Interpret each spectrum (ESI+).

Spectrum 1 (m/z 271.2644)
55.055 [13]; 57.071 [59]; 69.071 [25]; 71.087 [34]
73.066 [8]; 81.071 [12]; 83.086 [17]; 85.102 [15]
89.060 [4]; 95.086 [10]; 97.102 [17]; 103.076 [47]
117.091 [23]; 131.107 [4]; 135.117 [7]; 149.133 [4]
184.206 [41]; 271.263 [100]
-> Ion C17H35O2+, likely [M+H]+ of C17H34O2; structure open. (p = 0.97). Eluted at 46.3 min.
Candidates for C17H34O2 [M+H]+, with the chance of each: 38% Methyl hexadecanoate, CCCCCCCCCCCCCCCC(=O)OC; 62% other
Peaks: 271.263 C17H35O2+ (precursor); 149.133 C11H17+; 135.117 C10H15+; 131.107 C7H15O2+; 117.091 C6H13O2+; 103.076 C5H11O2+; 97.102 C7H13+; 95.086 C7H11+; 85.102 C6H13+; 83.086 C6H11+; 81.071 C6H9+; 73.066 C4H9O+; 71.087 C5H11+; 69.071 C5H9+; 57.071 C4H9+; 55.055 C4H7+

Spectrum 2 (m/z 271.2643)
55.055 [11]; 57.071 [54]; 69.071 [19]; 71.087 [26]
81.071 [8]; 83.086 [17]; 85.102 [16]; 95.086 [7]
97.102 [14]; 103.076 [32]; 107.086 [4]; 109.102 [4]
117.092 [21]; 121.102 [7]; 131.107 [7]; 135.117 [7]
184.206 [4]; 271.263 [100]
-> Ion C17H35O2+, likely [M+H]+ of C17H34O2; structure open. Likely class: Fatty Acyls. (p = 0.99). Eluted at 46.0 min.
Candidates for C17H34O2 [M+H]+, with the chance of each: 38% Methyl hexadecanoate, CCCCCCCCCCCCCCCC(=O)OC; 62% other
Peaks: 271.263 C17H35O2+ (precursor); 135.117 C10H15+; 131.107 C7H15O2+; 121.102 C9H13+; 117.092 C6H13O2+; 109.102 C8H13+; 107.086 C8H11+; 103.076 C5H11O2+; 97.102 C7H13+; 95.086 C7H11+; 85.102 C6H13+; 83.086 C6H11+; 81.071 C6H9+; 71.087 C5H11+; 69.071 C5H9+; 57.071 C4H9+; 55.055 C4H7+

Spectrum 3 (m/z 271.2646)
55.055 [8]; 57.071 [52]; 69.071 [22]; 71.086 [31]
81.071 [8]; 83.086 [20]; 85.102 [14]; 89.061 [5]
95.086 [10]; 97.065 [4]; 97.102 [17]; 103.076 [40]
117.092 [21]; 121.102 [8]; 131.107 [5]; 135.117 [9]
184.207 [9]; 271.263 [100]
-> Ion C17H35O2+, likely [M+H]+ of C17H34O2; structure open. Likely class: Fatty Acyls. (p = 0.98). Eluted at 46.7 min.
Candidates for C17H34O2 [M+H]+, with the chance of each: 38% Methyl hexadecanoate, CCCCCCCCCCCCCCCC(=O)OC; 62% other
Peaks: 271.263 C17H35O2+ (precursor); 135.117 C10H15+; 131.107 C7H15O2+; 121.102 C9H13+; 117.092 C6H13O2+; 103.076 C5H11O2+; 97.102 C7H13+; 97.065 C6H9O+; 95.086 C7H11+; 85.102 C6H13+; 83.086 C6H11+; 81.071 C6H9+; 71.086 C5H11+; 69.071 C5H9+; 57.071 C4H9+; 55.055 C4H7+

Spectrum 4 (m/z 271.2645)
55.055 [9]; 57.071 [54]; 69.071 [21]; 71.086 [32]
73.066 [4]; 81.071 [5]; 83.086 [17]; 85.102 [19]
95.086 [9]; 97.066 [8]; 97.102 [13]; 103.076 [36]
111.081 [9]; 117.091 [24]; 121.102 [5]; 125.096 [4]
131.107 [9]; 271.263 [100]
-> Ion C17H35O2+, likely [M+H]+ of C17H34O2; structure open. Likely class: Fatty Acyls. (p = 0.98). Eluted at 45.7 min.
Candidates for C17H34O2 [M+H]+, with the chance of each: 38% Methyl hexadecanoate, CCCCCCCCCCCCCCCC(=O)OC; 62% other
Peaks: 271.263 C17H35O2+ (precursor); 131.107 C7H15O2+; 125.096 C8H13O+; 121.102 C9H13+; 117.091 C6H13O2+; 111.081 C7H11O+; 103.076 C5H11O2+; 97.102 C7H13+; 97.066 C6H9O+; 95.086 C7H11+; 85.102 C6H13+; 83.086 C6H11+; 81.071 C6H9+; 73.066 C4H9O+; 71.086 C5H11+; 69.071 C5H9+; 57.071 C4H9+; 55.055 C4H7+

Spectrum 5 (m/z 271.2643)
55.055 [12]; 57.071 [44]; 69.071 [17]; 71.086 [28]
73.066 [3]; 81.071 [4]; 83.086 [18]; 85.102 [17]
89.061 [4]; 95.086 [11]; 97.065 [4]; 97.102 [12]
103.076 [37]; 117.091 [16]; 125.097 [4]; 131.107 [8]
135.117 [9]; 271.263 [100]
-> Ion C17H35O2+, likely [M+H]+ of C17H34O2; structure open. Likely class: Fatty Acyls. (p = 0.98). Eluted at 45.9 min.
Candidates for C17H34O2 [M+H]+, with the chance of each: 38% Methyl hexadecanoate, CCCCCCCCCCCCCCCC(=O)OC; 62% other
Peaks: 271.263 C17H35O2+ (precursor); 135.117 C10H15+; 131.107 C7H15O2+; 125.097 C8H13O+; 117.091 C6H13O2+; 103.076 C5H11O2+; 97.102 C7H13+; 97.065 C6H9O+; 95.086 C7H11+; 85.102 C6H13+; 83.086 C6H11+; 81.071 C6H9+; 73.066 C4H9O+; 71.086 C5H11+; 69.071 C5H9+; 57.071 C4H9+; 55.055 C4H7+

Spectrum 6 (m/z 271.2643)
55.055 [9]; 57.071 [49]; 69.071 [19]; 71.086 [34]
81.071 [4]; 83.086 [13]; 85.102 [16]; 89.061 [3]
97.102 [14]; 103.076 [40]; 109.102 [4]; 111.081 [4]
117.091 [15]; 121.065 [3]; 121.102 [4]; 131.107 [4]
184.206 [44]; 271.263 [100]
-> Ion C17H35O2+, likely [M+H]+ of C17H34O2; structure open. Likely class: Fatty Acyls. (p = 0.96). Eluted at 46.2 min.
Candidates for C17H34O2 [M+H]+, with the chance of each: 37% Methyl hexadecanoate, CCCCCCCCCCCCCCCC(=O)OC; 63% other
Peaks: 271.263 C17H35O2+ (precursor); 131.107 C7H15O2+; 121.102 C9H13+; 117.091 C6H13O2+; 111.081 C7H11O+; 109.102 C8H13+; 103.076 C5H11O2+; 97.102 C7H13+; 85.102 C6H13+; 83.086 C6H11+; 81.071 C6H9+; 71.086 C5H11+; 69.071 C5H9+; 57.071 C4H9+; 55.055 C4H7+

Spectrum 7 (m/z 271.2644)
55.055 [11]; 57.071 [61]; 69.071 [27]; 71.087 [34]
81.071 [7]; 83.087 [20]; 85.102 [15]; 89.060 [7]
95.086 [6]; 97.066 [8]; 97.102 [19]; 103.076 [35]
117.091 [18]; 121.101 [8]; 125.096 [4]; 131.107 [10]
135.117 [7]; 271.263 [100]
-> Ion C17H35O2+, likely [M+H]+ of C17H34O2; structure open. Likely class: Fatty Acyls. (p = 0.99). Eluted at 45.8 min.
Candidates for C17H34O2 [M+H]+, with the chance of each: 38% Methyl hexadecanoate, CCCCCCCCCCCCCCCC(=O)OC; 62% other
Peaks: 271.263 C17H35O2+ (precursor); 135.117 C10H15+; 131.107 C7H15O2+; 125.096 C8H13O+; 121.101 C9H13+; 117.091 C6H13O2+; 103.076 C5H11O2+; 97.102 C7H13+; 97.066 C6H9O+; 95.086 C7H11+; 85.102 C6H13+; 83.087 C6H11+; 81.071 C6H9+; 71.087 C5H11+; 69.071 C5H9+; 57.071 C4H9+; 55.055 C4H7+

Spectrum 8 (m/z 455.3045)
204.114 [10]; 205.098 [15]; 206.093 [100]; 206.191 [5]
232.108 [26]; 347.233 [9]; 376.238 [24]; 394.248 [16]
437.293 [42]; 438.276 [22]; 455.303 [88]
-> Ion formula C26H39N4O3+; adduct and structure open. (p = 0.90). Eluted at 46.6 min.
Peaks: 455.303 C26H39N4O3+ (precursor); 437.293 C26H37N4O2+ (loss of H2O); 232.108 C12H14N3O2+; 206.191 C14H24N+; 206.093 C10H12N3O2+; 205.098 C11H13N2O2+; 204.114 C11H14N3O+

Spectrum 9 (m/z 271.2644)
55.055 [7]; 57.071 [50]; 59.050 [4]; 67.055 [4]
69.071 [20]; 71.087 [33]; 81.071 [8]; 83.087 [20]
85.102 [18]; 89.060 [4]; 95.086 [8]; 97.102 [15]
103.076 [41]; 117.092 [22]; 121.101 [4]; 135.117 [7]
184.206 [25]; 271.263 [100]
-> Ion C17H35O2+, likely [M+H]+ of C17H34O2; structure open. Likely class: Fatty Acyls. (p = 0.98). Eluted at 46.1 min.
Candidates for C17H34O2 [M+H]+, with the chance of each: 38% Methyl hexadecanoate, CCCCCCCCCCCCCCCC(=O)OC; 62% other
Peaks: 271.263 C17H35O2+ (precursor); 135.117 C10H15+; 121.101 C9H13+; 117.092 C6H13O2+; 103.076 C5H11O2+; 97.102 C7H13+; 95.086 C7H11+; 85.102 C6H13+; 83.087 C6H11+; 81.071 C6H9+; 71.087 C5H11+; 69.071 C5H9+; 67.055 C5H7+; 59.050 C3H7O+; 57.071 C4H9+; 55.055 C4H7+

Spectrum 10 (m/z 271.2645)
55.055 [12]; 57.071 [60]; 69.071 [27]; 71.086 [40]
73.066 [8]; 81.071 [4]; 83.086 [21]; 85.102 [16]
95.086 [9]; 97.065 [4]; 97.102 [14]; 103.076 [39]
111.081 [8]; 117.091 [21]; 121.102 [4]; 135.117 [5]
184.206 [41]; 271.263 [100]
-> Ion C17H35O2+, likely [M+H]+ of C17H34O2; structure open. Likely class: Fatty Acyls. (p = 0.97). Eluted at 46.4 min.
Candidates for C17H34O2 [M+H]+, with the chance of each: 38% Methyl hexadecanoate, CCCCCCCCCCCCCCCC(=O)OC; 62% other
Peaks: 271.263 C17H35O2+ (precursor); 135.117 C10H15+; 121.102 C9H13+; 117.091 C6H13O2+; 111.081 C7H11O+; 103.076 C5H11O2+; 97.102 C7H13+; 97.065 C6H9O+; 95.086 C7H11+; 85.102 C6H13+; 83.086 C6H11+; 81.071 C6H9+; 73.066 C4H9O+; 71.086 C5H11+; 69.071 C5H9+; 57.071 C4H9+; 55.055 C4H7+

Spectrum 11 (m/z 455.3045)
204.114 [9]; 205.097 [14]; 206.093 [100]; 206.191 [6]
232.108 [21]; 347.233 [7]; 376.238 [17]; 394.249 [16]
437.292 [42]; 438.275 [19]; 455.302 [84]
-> Ion formula C26H39N4O3+; adduct and structure open. (p = 0.90). Eluted at 46.6 min.
Peaks: 455.302 C26H39N4O3+ (precursor); 437.292 C26H37N4O2+ (loss of H2O); 206.191 C14H24N+; 206.093 C10H12N3O2+; 204.114 C11H14N3O+

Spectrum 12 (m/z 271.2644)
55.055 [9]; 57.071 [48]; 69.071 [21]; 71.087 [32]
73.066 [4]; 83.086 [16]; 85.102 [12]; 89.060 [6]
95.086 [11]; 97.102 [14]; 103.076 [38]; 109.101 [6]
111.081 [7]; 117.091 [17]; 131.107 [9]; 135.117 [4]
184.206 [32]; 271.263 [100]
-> Ion C17H35O2+, likely [M+H]+ of C17H34O2; structure open. Likely class: Fatty Acyls. (p = 0.97). Eluted at 46.2 min.
Candidates for C17H34O2 [M+H]+, with the chance of each: 38% Methyl hexadecanoate, CCCCCCCCCCCCCCCC(=O)OC; 62% other
Peaks: 271.263 C17H35O2+ (precursor); 135.117 C10H15+; 131.107 C7H15O2+; 117.091 C6H13O2+; 111.081 C7H11O+; 109.101 C8H13+; 103.076 C5H11O2+; 97.102 C7H13+; 95.086 C7H11+; 85.102 C6H13+; 83.086 C6H11+; 73.066 C4H9O+; 71.087 C5H11+; 69.071 C5H9+; 57.071 C4H9+; 55.055 C4H7+

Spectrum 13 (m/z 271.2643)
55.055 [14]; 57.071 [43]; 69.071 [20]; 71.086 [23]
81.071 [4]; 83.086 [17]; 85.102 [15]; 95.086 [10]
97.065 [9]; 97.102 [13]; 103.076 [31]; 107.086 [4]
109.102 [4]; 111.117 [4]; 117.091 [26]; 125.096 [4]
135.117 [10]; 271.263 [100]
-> Ion C17H35O2+, likely [M+H]+ of C17H34O2; structure open. Likely class: Fatty Acyls. (p = 0.98). Eluted at 45.8 min.
Candidates for C17H34O2 [M+H]+, with the chance of each: 38% Methyl hexadecanoate, CCCCCCCCCCCCCCCC(=O)OC; 62% other
Peaks: 271.263 C17H35O2+ (precursor); 135.117 C10H15+; 125.096 C8H13O+; 117.091 C6H13O2+; 111.117 C8H15+; 109.102 C8H13+; 107.086 C8H11+; 103.076 C5H11O2+; 97.102 C7H13+; 97.065 C6H9O+; 95.086 C7H11+; 85.102 C6H13+; 83.086 C6H11+; 81.071 C6H9+; 71.086 C5H11+; 69.071 C5H9+; 57.071 C4H9+; 55.055 C4H7+

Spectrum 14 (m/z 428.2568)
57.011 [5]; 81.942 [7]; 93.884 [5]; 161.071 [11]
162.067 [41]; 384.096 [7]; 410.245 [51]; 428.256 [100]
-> Ion formula C24H34N3O4+; adduct and structure open. (p = 0.97). Eluted at 46.5 min.
Peaks: 428.256 C24H34N3O4+ (precursor); 410.245 C24H32N3O3+ (loss of H2O); 162.067 C8H8N3O+; 161.071 C9H9N2O+

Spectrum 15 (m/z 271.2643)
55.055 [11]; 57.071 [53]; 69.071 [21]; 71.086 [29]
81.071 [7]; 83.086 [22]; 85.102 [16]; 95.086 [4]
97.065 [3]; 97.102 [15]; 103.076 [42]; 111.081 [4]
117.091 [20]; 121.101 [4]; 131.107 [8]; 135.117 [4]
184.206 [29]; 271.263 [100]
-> Ion C17H35O2+, likely [M+H]+ of C17H34O2; structure open. (p = 0.97). Eluted at 46.1 min.
Candidates for C17H34O2 [M+H]+, with the chance of each: 38% Methyl hexadecanoate, CCCCCCCCCCCCCCCC(=O)OC; 62% other
Peaks: 271.263 C17H35O2+ (precursor); 135.117 C10H15+; 131.107 C7H15O2+; 121.101 C9H13+; 117.091 C6H13O2+; 111.081 C7H11O+; 103.076 C5H11O2+; 97.102 C7H13+; 97.065 C6H9O+; 95.086 C7H11+; 85.102 C6H13+; 83.086 C6H11+; 81.071 C6H9+; 71.086 C5H11+; 69.071 C5H9+; 57.071 C4H9+; 55.055 C4H7+

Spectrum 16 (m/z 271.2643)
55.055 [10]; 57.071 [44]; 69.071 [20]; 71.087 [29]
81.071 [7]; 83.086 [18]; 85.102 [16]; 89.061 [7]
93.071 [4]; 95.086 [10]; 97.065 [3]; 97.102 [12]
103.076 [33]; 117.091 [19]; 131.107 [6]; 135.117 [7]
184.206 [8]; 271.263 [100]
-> Ion C17H35O2+, likely [M+H]+ of C17H34O2; structure open. (p = 0.99). Eluted at 46.0 min.
Candidates for C17H34O2 [M+H]+, with the chance of each: 38% Methyl hexadecanoate, CCCCCCCCCCCCCCCC(=O)OC; 62% other
Peaks: 271.263 C17H35O2+ (precursor); 135.117 C10H15+; 131.107 C7H15O2+; 117.091 C6H13O2+; 103.076 C5H11O2+; 97.102 C7H13+; 97.065 C6H9O+; 95.086 C7H11+; 93.071 C7H9+; 85.102 C6H13+; 83.086 C6H11+; 81.071 C6H9+; 71.087 C5H11+; 69.071 C5H9+; 57.071 C4H9+; 55.055 C4H7+

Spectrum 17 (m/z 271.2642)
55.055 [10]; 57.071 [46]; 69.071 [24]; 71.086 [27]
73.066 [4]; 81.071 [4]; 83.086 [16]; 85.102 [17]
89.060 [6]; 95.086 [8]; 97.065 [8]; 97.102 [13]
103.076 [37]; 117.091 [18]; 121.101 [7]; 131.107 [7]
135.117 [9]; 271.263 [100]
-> Ion C17H35O2+, likely [M+H]+ of C17H34O2; structure open. Likely class: Fatty Acyls. (p = 0.99). Eluted at 45.9 min.
Candidates for C17H34O2 [M+H]+, with the chance of each: 38% Methyl hexadecanoate, CCCCCCCCCCCCCCCC(=O)OC; 62% other
Peaks: 271.263 C17H35O2+ (precursor); 135.117 C10H15+; 131.107 C7H15O2+; 121.101 C9H13+; 117.091 C6H13O2+; 103.076 C5H11O2+; 97.102 C7H13+; 97.065 C6H9O+; 95.086 C7H11+; 85.102 C6H13+; 83.086 C6H11+; 81.071 C6H9+; 73.066 C4H9O+; 71.086 C5H11+; 69.071 C5H9+; 57.071 C4H9+; 55.055 C4H7+

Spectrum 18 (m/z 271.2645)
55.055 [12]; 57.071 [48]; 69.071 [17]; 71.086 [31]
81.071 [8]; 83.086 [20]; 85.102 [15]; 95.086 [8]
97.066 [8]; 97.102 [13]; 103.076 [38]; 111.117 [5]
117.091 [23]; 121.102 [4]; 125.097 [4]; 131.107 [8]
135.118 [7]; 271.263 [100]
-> Ion C17H35O2+, likely [M+H]+ of C17H34O2; structure open. Likely class: Fatty Acyls. (p = 0.99). Eluted at 45.8 min.
Candidates for C17H34O2 [M+H]+, with the chance of each: 38% Methyl hexadecanoate, CCCCCCCCCCCCCCCC(=O)OC; 62% other
Peaks: 271.263 C17H35O2+ (precursor); 135.118 C10H15+; 131.107 C7H15O2+; 125.097 C8H13O+; 121.102 C9H13+; 117.091 C6H13O2+; 111.117 C8H15+; 103.076 C5H11O2+; 97.102 C7H13+; 97.066 C6H9O+; 95.086 C7H11+; 85.102 C6H13+; 83.086 C6H11+; 81.071 C6H9+; 71.086 C5H11+; 69.071 C5H9+; 57.071 C4H9+; 55.055 C4H7+

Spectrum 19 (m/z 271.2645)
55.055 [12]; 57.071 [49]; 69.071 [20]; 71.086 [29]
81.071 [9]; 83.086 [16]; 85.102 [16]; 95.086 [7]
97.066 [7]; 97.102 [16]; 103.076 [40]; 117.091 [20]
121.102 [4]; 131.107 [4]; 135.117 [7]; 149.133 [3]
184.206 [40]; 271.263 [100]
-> Ion C17H35O2+, likely [M+H]+ of C17H34O2; structure open. Likely class: Fatty Acyls. (p = 0.97). Eluted at 46.4 min.
Candidates for C17H34O2 [M+H]+, with the chance of each: 38% Methyl hexadecanoate, CCCCCCCCCCCCCCCC(=O)OC; 62% other
Peaks: 271.263 C17H35O2+ (precursor); 149.133 C11H17+; 135.117 C10H15+; 131.107 C7H15O2+; 121.102 C9H13+; 117.091 C6H13O2+; 103.076 C5H11O2+; 97.102 C7H13+; 97.066 C6H9O+; 95.086 C7H11+; 85.102 C6H13+; 83.086 C6H11+; 81.071 C6H9+; 71.086 C5H11+; 69.071 C5H9+; 57.071 C4H9+; 55.055 C4H7+

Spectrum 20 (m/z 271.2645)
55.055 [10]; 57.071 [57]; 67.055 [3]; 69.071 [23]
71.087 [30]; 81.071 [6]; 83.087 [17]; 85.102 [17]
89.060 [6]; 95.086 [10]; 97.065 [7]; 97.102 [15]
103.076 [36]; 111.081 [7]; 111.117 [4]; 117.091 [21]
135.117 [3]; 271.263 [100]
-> Ion C17H35O2+, likely [M+H]+ of C17H34O2; structure open. Likely class: Fatty Acyls. (p = 0.99). Eluted at 46.7 min.
Candidates for C17H34O2 [M+H]+, with the chance of each: 38% Methyl hexadecanoate, CCCCCCCCCCCCCCCC(=O)OC; 62% other
Peaks: 271.263 C17H35O2+ (precursor); 135.117 C10H15+; 117.091 C6H13O2+; 111.117 C8H15+; 111.081 C7H11O+; 103.076 C5H11O2+; 97.102 C7H13+; 97.065 C6H9O+; 95.086 C7H11+; 85.102 C6H13+; 83.087 C6H11+; 81.071 C6H9+; 71.087 C5H11+; 69.071 C5H9+; 67.055 C5H7+; 57.071 C4H9+; 55.055 C4H7+

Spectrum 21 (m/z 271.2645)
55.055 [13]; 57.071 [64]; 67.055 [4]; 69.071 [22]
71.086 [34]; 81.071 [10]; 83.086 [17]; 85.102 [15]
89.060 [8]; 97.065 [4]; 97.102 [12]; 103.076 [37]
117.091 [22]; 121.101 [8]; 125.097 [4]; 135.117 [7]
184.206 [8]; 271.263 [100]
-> Ion C17H35O2+, likely [M+H]+ of C17H34O2; structure open. Likely class: Fatty Acyls. (p = 0.99). Eluted at 46.7 min.
Candidates for C17H34O2 [M+H]+, with the chance of each: 38% Methyl hexadecanoate, CCCCCCCCCCCCCCCC(=O)OC; 62% other
Peaks: 271.263 C17H35O2+ (precursor); 135.117 C10H15+; 125.097 C8H13O+; 121.101 C9H13+; 117.091 C6H13O2+; 103.076 C5H11O2+; 97.102 C7H13+; 97.065 C6H9O+; 85.102 C6H13+; 83.086 C6H11+; 81.071 C6H9+; 71.086 C5H11+; 69.071 C5H9+; 67.055 C5H7+; 57.071 C4H9+; 55.055 C4H7+

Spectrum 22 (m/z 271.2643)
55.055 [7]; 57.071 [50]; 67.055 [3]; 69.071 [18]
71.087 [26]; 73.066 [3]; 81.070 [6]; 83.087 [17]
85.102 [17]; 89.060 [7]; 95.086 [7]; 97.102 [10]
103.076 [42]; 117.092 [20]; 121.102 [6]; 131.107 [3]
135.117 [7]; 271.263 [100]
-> Ion C17H35O2+, likely [M+H]+ of C17H34O2; structure open. (p = 0.98). Eluted at 45.9 min.
Candidates for C17H34O2 [M+H]+, with the chance of each: 38% Methyl hexadecanoate, CCCCCCCCCCCCCCCC(=O)OC; 62% other
Peaks: 271.263 C17H35O2+ (precursor); 135.117 C10H15+; 131.107 C7H15O2+; 121.102 C9H13+; 117.092 C6H13O2+; 103.076 C5H11O2+; 97.102 C7H13+; 95.086 C7H11+; 85.102 C6H13+; 83.087 C6H11+; 81.070 C6H9+; 73.066 C4H9O+; 71.087 C5H11+; 69.071 C5H9+; 67.055 C5H7+; 57.071 C4H9+; 55.055 C4H7+

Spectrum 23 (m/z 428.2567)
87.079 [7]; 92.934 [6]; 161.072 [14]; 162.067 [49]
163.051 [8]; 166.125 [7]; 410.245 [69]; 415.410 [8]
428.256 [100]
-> Ion formula C24H34N3O4+; adduct and structure open. (p = 0.97). Eluted at 46.5 min.
Peaks: 428.256 C24H34N3O4+ (precursor); 410.245 C24H32N3O3+ (loss of H2O); 163.051 C8H7N2O2+; 162.067 C8H8N3O+; 161.072 C9H9N2O+

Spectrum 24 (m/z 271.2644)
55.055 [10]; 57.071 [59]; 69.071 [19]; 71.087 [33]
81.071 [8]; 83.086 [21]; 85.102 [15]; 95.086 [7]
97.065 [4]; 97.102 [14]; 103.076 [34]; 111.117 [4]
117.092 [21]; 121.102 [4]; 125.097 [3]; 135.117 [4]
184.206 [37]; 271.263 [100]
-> Ion C17H35O2+, likely [M+H]+ of C17H34O2; structure open. (p = 0.97). Eluted at 46.4 min.
Candidates for C17H34O2 [M+H]+, with the chance of each: 38% Methyl hexadecanoate, CCCCCCCCCCCCCCCC(=O)OC; 62% other
Peaks: 271.263 C17H35O2+ (precursor); 135.117 C10H15+; 125.097 C8H13O+; 121.102 C9H13+; 117.092 C6H13O2+; 111.117 C8H15+; 103.076 C5H11O2+; 97.102 C7H13+; 97.065 C6H9O+; 95.086 C7H11+; 85.102 C6H13+; 83.086 C6H11+; 81.071 C6H9+; 71.087 C5H11+; 69.071 C5H9+; 57.071 C4H9+; 55.055 C4H7+

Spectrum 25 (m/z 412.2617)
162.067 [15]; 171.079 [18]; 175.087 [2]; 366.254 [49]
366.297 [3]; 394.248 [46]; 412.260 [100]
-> Unassigned. Eluted at 46.4 min.

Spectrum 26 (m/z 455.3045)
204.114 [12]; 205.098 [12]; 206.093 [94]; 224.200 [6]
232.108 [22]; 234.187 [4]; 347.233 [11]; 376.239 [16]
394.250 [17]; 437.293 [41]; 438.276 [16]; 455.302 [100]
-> Ion formula C26H39N4O3+; adduct and structure open. (p = 0.90). Eluted at 46.7 min.
Peaks: 455.302 C26H39N4O3+ (precursor); 438.276 C26H36N3O3+ (loss of NH3); 437.293 C26H37N4O2+ (loss of H2O); 394.250 C24H32N3O2+ (loss of C2H7NO); 234.187 C15H24NO+; 206.093 C10H12N3O2+; 205.098 C11H13N2O2+; 204.114 C11H14N3O+

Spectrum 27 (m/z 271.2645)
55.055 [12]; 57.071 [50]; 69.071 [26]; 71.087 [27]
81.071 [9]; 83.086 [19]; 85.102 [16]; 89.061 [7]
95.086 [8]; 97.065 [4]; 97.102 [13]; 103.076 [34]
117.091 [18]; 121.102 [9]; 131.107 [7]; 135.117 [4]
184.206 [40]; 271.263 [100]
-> Ion C17H35O2+, likely [M+H]+ of C17H34O2; structure open. Likely class: Fatty Acyls. (p = 0.97). Eluted at 46.6 min.
Candidates for C17H34O2 [M+H]+, with the chance of each: 38% Methyl hexadecanoate, CCCCCCCCCCCCCCCC(=O)OC; 62% other
Peaks: 271.263 C17H35O2+ (precursor); 135.117 C10H15+; 131.107 C7H15O2+; 121.102 C9H13+; 117.091 C6H13O2+; 103.076 C5H11O2+; 97.102 C7H13+; 97.065 C6H9O+; 95.086 C7H11+; 85.102 C6H13+; 83.086 C6H11+; 81.071 C6H9+; 71.087 C5H11+; 69.071 C5H9+; 57.071 C4H9+; 55.055 C4H7+

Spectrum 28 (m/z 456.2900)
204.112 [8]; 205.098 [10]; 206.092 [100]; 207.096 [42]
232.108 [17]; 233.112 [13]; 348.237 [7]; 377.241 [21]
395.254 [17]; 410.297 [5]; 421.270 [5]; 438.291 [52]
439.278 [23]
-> No annotation. Eluted at 45.9 min.

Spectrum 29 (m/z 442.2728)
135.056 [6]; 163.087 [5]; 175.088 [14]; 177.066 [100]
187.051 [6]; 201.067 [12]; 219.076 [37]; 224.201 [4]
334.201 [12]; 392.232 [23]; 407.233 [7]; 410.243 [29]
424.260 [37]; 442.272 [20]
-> No confident match or formula. Eluted at 46.1 min.

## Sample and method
Source: Streptomyces coelicolor
MS platform: Diones UltiMate 3000
Study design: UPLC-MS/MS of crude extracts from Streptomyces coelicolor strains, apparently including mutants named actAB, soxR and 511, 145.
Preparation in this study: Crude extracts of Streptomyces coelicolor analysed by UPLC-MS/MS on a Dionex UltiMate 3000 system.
Project: Streptomyces data August 2019
Tags: Streptomyces
